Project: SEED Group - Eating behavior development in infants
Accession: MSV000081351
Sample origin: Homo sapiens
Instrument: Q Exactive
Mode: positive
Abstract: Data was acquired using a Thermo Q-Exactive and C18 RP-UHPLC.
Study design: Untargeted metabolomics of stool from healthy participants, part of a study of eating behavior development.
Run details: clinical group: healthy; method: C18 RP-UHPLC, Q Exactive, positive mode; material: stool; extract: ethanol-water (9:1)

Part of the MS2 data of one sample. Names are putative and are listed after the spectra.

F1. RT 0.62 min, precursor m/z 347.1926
strong (>30%): 72.0810 [C4H10N+] 74.0603 [C3H8NO+] 86.0965 [C5H12N+] 132.1019 [C6H14NO2+] 143.0815 [C6H11N2O2+] 171.0765 [C7H11N2O3+] 188.1033 [C7H14N3O3+] 201.1598 [C10H21N2O2+] 216.0981 [C8H14N3O4+] 239.1384 [C12H19N2O3+] 329.1753
medium (5-30%): 87.0553 [C3H7N2O+] 129.0658 [C5H9N2O2+] 201.0070
F2. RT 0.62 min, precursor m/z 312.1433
strong (>30%): 120.0807 [C8H10N+] 248.1279 [C14H18NO3+ (CH2O2 + H2O lost)] 276.1225 [C15H18NO4+ (2 H2O lost)] 294.1329 [C15H20NO5+ (H2O lost)]
medium (5-30%): 70.0654 [C4H8N+] 91.0542 [C7H7+] 130.0651 [C9H8N+] 132.0807 [C9H10N+] 145.0733 166.0862 [C9H12NO2+] 174.0912 [C11H12NO+] 212.1067 [C14H14NO+] 213.1235 266.1381 [C14H20NO4+ (CH2O2 lost)]
F3. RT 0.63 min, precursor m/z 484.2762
strong (>30%): 70.0654 [C4H8N+] 213.1234 [C10H17N2O3+]
medium (5-30%): 72.0810 [C4H10N+] 86.0965 [C5H12N+] 116.0705 [C5H10NO2+] 141.1022 [C7H13N2O+] 143.1178 [C7H15N2O+] 169.0971 [C8H13N2O2+] 169.1334 [C9H17N2O+] 171.1127 [C8H15N2O2+] 199.1077 [C9H15N2O3+] 231.1703 [C11H23N2O3+] 314.1703 [C14H24N3O5+] 405.7092
F4. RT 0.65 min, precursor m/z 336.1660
strong (>30%): 86.0965 [C5H12N+] 192.1017 [C11H14NO2+] 194.1174 [C11H16NO2+] 222.1125 [C12H16NO3+] 240.1229 [C12H18NO4+ (C2H8O4 lost)] 272.1487 [C13H22NO5+ (CH2O2 + H2O lost)] 281.1488 300.1432 [C14H22NO6+ (2 H2O lost)] 318.1540 [C14H24NO7+ (H2O lost)]
medium (5-30%): 70.0654 [C4H8N+] 72.0810 [C4H10N+] 125.0471 [C6H7NO2+•] 138.0547 [C7H8NO2+] 226.1434 [C12H20NO3+]
F5. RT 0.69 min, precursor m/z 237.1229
strong (>30%): 120.0808 [C8H10N+] 166.0863 [C9H12NO2+ (C3H5NO lost)] 190.1226
medium (5-30%): 119.0730 [C8H9N+•] 172.1120 191.1272 237.1248 [C12H17N2O3+ (precursor)]
weak (<5%): 70.0654 87.0679 91.0541 121.0842 131.0491 149.0596 167.0898
F6. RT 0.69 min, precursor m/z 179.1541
strong (>30%): 123.0916 [C7H11N2+ (C4H8 lost)] 179.1543 [C11H19N2+ (precursor)]
medium (5-30%): 57.0703 [C4H9+] 109.0760 [C6H9N2+ (C5H10 lost)]
weak (<5%): 84.9597 124.0953 152.0708
F7. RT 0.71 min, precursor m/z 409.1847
strong (>30%): 188.0706 [C11H10NO2+]
medium (5-30%): 70.0654 146.0600 [C9H8NO+] 166.0725 189.0739 205.0972 [C11H13N2O2+] 213.1233 277.0952
weak (<5%): 86.0965 114.0550 136.0757 144.0808 [C10H10N+] 169.0494 171.1493
F8. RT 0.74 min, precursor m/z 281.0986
strong (>30%): 136.0618 [C5H6N5+] 162.0411 [C6H4N5O+]
medium (5-30%): 72.0810 [C4H10N+] 87.0554 [C3H7N2O+] 88.0393 [C3H6NO2+] 120.0659 [C4H10NO3+] 120.0807 136.0754 166.0863 175.0866 200.0706 221.0922 246.0757 281.1007 [C10H13N6O4+ (precursor)]
F9. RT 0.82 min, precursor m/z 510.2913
strong (>30%): 70.0654 [C4H8N+] 183.1492 [C10H19N2O+] 203.1025 [C8H15N2O4+] 300.1546 [C13H22N3O5+]
medium (5-30%): 86.0965 [C5H12N+] 98.0600 [C5H8NO+] 116.0707 [C5H10NO2+] 126.0550 [C6H8NO2+] 188.0706 [C11H10NO2+] 195.1127 [C10H15N2O2+] 211.1440 [C11H19N2O2+] 257.0323 397.2078 [C18H29N4O6+] 510.2961 [C24H40N5O7+ (precursor)]
F10. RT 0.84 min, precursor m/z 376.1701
strong (>30%): 84.0445 [C4H6NO+] 86.0965 [C5H12N+] 102.0549 [C4H8NO2+] 181.0607 [C8H9N2O3+] 217.0820 [C8H13N2O5+] 245.0765 [C9H13N2O6+]
medium (5-30%): 70.0654 [C4H8N+] 72.0810 [C4H10N+] 88.0393 [C3H6NO2+] 132.1019 [C6H14NO2+] 199.0712 [C8H11N2O4+] 214.1436 [C11H20NO3+] 243.1337 [C11H19N2O4+] 321.1810
F11. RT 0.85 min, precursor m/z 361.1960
strong (>30%): 105.0699 [C8H9+] 122.0964 [C8H12N+] 164.1070 [C10H14NO+] 200.1280 [C10H18NO3+] 307.1645 [C16H23N2O4+ (3 H2O lost)] 325.1754 [C16H25N2O5+ (2 H2O lost)]
medium (5-30%): 70.0655 [C4H8N+] 86.0965 [C5H12N+] 106.0732 116.0706 [C5H10NO2+] 123.0997 182.1175 [C10H16NO2+] 218.1389 [C10H20NO4+] 343.1866 [C16H27N2O6+ (H2O lost)]
F12. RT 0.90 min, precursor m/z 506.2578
strong (>30%): 506.2585 [C22H37N5NaO7+ (precursor)]
medium (5-30%): 70.0654 [C4H8N+] 86.0964 [C5H12N+] 116.0706 [C5H10NO2+] 138.0530 [C5H9NNaO2+] 188.0708 [C11H10NO2+] 235.1053 [C10H16N2NaO3+] 268.1262 312.1532 [C12H23N3NaO5+] 365.1796 [C15H26N4NaO5+] 409.2056 [C17H30N4NaO6+ (C5H7NO lost)] 462.2302 [C20H33N5NaO6+ (C2H4O lost)]
weak (<5%): 72.0810 [C4H10N+] 266.1480 [C11H21N3NaO3+]
F13. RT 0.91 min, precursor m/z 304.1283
strong (>30%): 110.0713 [C5H8N3+] 156.0768 [C6H10N3O2+]
medium (5-30%): 72.0810 [C4H10N+] 86.0965 [C5H12N+] 126.0913 [C7H12NO+] 159.1128 187.1077 258.1233 [C14H16N3O2+ (CH2O2 lost)] 285.1803 304.1259 [C15H18N3O4+ (precursor)]
weak (<5%): 84.0808 [C5H10N+] 144.1018 [C7H14NO2+] 239.1752 286.1838
F14. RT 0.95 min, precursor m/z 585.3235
strong (>30%): 70.0654 [C4H8N+] 217.1185 [C9H17N2O4+] 314.1703 [C14H24N3O5+]
medium (5-30%): 72.0810 [C4H10N+] 74.0603 [C3H8NO+] 126.0550 [C6H8NO2+] 143.1179 [C7H15N2O+] 171.1128 [C8H15N2O2+] 195.1129 [C10H15N2O2+] 199.1073 [C9H15N2O3+] 315.1734 415.2195 [C18H31N4O7+]
weak (<5%): 98.0600 [C5H8NO+] 237.1233 [C12H17N2O3+]
F15. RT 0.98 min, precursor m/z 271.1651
strong (>30%): 70.0654 [C4H8N+] 86.0965 [C5H12N+] 112.0756 [C6H10NO+] 271.1656 [C13H23N2O4+ (precursor)]
medium (5-30%): 72.0810 [C4H10N+] 84.0808 [C5H10N+] 87.0441 [C4H7O2+] 103.0542 [C8H7+] 111.0553 [C5H7N2O+] 116.0706 [C5H10NO2+] 123.0553 [C6H7N2O+] 131.0491 [C9H7O+] 151.0866 [C8H11N2O+] 225.1595 [C12H21N2O2+ (CH2O2 lost)]
F16. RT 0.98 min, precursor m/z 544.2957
strong (>30%): 70.0654 [C4H8N+] 245.1130 [C10H17N2O5+]
medium (5-30%): 72.0810 [C4H10N+] 116.0705 [C5H10NO2+] 171.1129 [C8H15N2O2+] 171.1491 [C9H19N2O+] 199.1077 [C9H15N2O3+] 199.1440 [C10H19N2O2+] 346.1607 [C14H24N3O7+]
weak (<5%): 86.0965 [C5H12N+] 148.0600 188.0699 [C11H10NO2+] 246.1164 300.1916 [C14H26N3O4+]
F17. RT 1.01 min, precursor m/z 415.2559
strong (>30%): 70.0654 [C4H8N+] 72.0810 [C4H10N+] 116.0706 [C5H10NO2+] 171.1492 [C9H19N2O+] 187.1077 [C8H15N2O3+] 199.1440 [C10H19N2O2+] 217.1184 [C9H17N2O4+]
medium (5-30%): 74.0603 [C3H8NO+] 89.0597 [C4H9O2+] 199.1076 [C9H15N2O3+] 201.1233 [C9H17N2O3+] 214.1267 229.1546 [C11H21N2O3+] 300.1911 [C14H26N3O4+]
F18. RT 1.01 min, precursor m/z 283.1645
strong (>30%): 89.0597 283.1646 [C14H23N2O4+ (precursor)]
medium (5-30%): 87.0441 [C4H7O2+] 111.0916 [C6H11N2+] 133.0859 197.1283 [C10H17N2O2+ (C4H6O2 lost)]
weak (<5%): 70.0654 [C4H8N+] 72.0810 [C4H10N+] 97.0760 [C5H9N2+] 105.0698 [C8H9+] 167.0564 177.1120 211.1440 [C11H19N2O2+ (C3H4O2 lost)] 266.1382 [C14H20NO4+ (NH3 lost)]
F19. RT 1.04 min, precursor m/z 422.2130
strong (>30%): 70.0654 [C4H8N+] 84.0445 [C4H6NO+] 126.0550 [C6H8NO2+] 219.1339 [C9H19N2O4+]
medium (5-30%): 72.0810 [C4H10N+] 74.0603 [C3H8NO+] 84.0809 [C5H10N+] 86.0965 [C5H12N+] 116.0707 [C5H10NO2+] 138.0549 [C7H8NO2+] 173.1287 [C8H17N2O2+] 188.0706 [C11H10NO2+] 204.0870 [C8H14NO5+] 213.1232 [C10H17N2O3+]
F20. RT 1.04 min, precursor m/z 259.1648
strong (>30%): 100.0756 [C5H10NO+]
medium (5-30%): 70.0654 [C4H8N+] 72.0810 [C4H10N+] 84.0809 [C5H10N+] 86.0965 [C5H12N+] 132.1018 [C6H14NO2+] 182.1288 213.1597 [C11H21N2O2+ (CH2O2 lost)] 259.1653 [C12H23N2O4+ (precursor)]
weak (<5%): 82.0652 [C5H8N+] 101.0789 105.0698 129.1021 [C6H13N2O+] 213.0189

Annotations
F1 (347.1926): Likely formula C14H26N4O6 ([M+H]+, ion C14H27N4O6+).
F2 (312.1433): Likely formula C15H21NO6 ([M+H]+, ion C15H22NO6+).
Structure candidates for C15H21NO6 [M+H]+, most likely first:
CC1OC(O)(CNC(Cc2ccccc2)C(=O)O)C(O)C1O (in silico) (13%)
other (87%)
F3 (484.2762): Likely formula C22H37N5O7 ([M+H]+, ion C22H38N5O7+). Class: Polypeptides. Estimated probability 0.96.
Structure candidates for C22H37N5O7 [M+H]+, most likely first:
CC(N)C(=O)NC(C(=O)NC(C(=O)N1CCCC1C(=O)N1CCCC1C(=O)O)C(C)O)C(C)C (in silico) (16%)
other (84%)
F4 (336.1660): Likely formula C14H25NO8 ([M+H]+, ion C14H26NO8+). Estimated probability 0.97.
F5 (237.1229): Likely formula C12H16N2O3 ([M+H]+, ion C12H17N2O3+). Class: Carboxylic acids and derivatives. Estimated probability 0.92.
F6 (179.1541): The ion is C11H19N2+. Estimated probability 1.00.
F7 (409.1847): Tentative: Tryptophan (C11H12N2O2, [2M+H]+), NC(Cc1c[nH]c2ccccc12)C(=O)O, or a close isomer. Compound class: Organoheterocyclic compounds / Indoles and derivatives.
F8 (281.0986): Likely formula C10H12N6O4 ([M+H]+, ion C10H13N6O4+).
Structure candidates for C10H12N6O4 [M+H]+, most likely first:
3-hydroxy-2-(7H-purin-6-ylcarbamoylamino)butanoic acid, CC(O)C(NC(=O)Nc1ncnc2nc[nH]c12)C(=O)O (47%)
other (53%)
F9 (510.2913): Likely formula C24H39N5O7 ([M+H]+, ion C24H40N5O7+). Class: Polypeptides.
F10 (376.1701): Likely formula C15H25N3O8 ([M+H]+, ion C15H26N3O8+). Class: Polypeptides. Estimated probability 0.96.
Structure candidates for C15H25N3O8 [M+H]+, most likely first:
Asp-Glu-Leu, CC(C)CC(NC(=O)C(CCC(=O)O)NC(=O)C(N)CC(=O)O)C(=O)O (10%)
Asp-Glu-Ile, CCC(C)C(NC(=O)C(CCC(=O)O)NC(=O)C(N)CC(=O)O)C(=O)O (7%)
Glu-Asp-Ile, CCC(C)C(NC(=O)C(CC(=O)O)NC(=O)C(N)CCC(=O)O)C(=O)O (4%)
other (79%)
F11 (361.1960): Likely formula C16H28N2O7 ([M+H]+, ion C16H29N2O7+).
F12 (506.2578): Likely formula C22H37N5O7 ([M+Na]+, ion C22H37N5NaO7+).
F13 (304.1283): Likely formula C15H17N3O4 ([M+H]+, ion C15H18N3O4+). Class: Carboxylic acids and derivatives. Estimated probability 0.93.
Structure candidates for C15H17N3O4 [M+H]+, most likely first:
COc1ccc(CC(=O)NC(Cc2cnc[nH]2)C(=O)O)cc1 (9%)
O=C(CCc1ccc(O)cc1)NC(Cc1cnc[nH]1)C(=O)O (in silico) (4%)
O=C(NC(Cc1cnc[nH]1)C(=O)O)C(O)Cc1ccccc1 (in silico) (4%)
other (83%)
F14 (585.3235): Likely formula C26H44N6O9 ([M+H]+, ion C26H45N6O9+). Class: Polypeptides.
F15 (271.1651): Likely formula C13H22N2O4 ([M+H]+, ion C13H23N2O4+).
F16 (544.2957): Likely formula C24H41N5O9 ([M+H]+, ion C24H42N5O9+). Class: Polypeptides.
Structure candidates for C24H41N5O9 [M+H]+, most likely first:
CC(C)C(N)C(=O)NC(C(=O)NC(C(=O)N1CCCC1C(=O)NC(CCC(=O)O)C(=O)O)C(C)O)C(C)C (in silico) (16%)
other (84%)
F17 (415.2559): Likely formula C19H34N4O6 ([M+H]+, ion C19H35N4O6+).
F18 (283.1645): Tentative composition C14H23N2O4+. Another ion of the same compound would help confirm this. Estimated probability 0.80.
F19 (422.2130): Likely formula C17H31N3O9 ([M+H]+, ion C17H32N3O9+).
Structure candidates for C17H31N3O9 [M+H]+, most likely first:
CC(=O)NC1C(OCC(N)C(=O)NC(CC(C)C)C(=O)O)OC(CO)C(O)C1O (in silico) (7%)
CCC(C)C(NC(=O)C(N)COC1OC(CO)C(O)C(O)C1NC(C)=O)C(=O)O (in silico) (7%)
other (86%)
F20 (259.1648): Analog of Thr-Ile (CCC(C)C(NC(=O)C(N)C(C)O)C(=O)O); mass difference +26.0157, +C2H2. 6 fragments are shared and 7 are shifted. Formula C12H22N2O4, [M+H]+. Likely change: C2H2 more (two carbons and a double bond). Treat the relationship as a lead only.
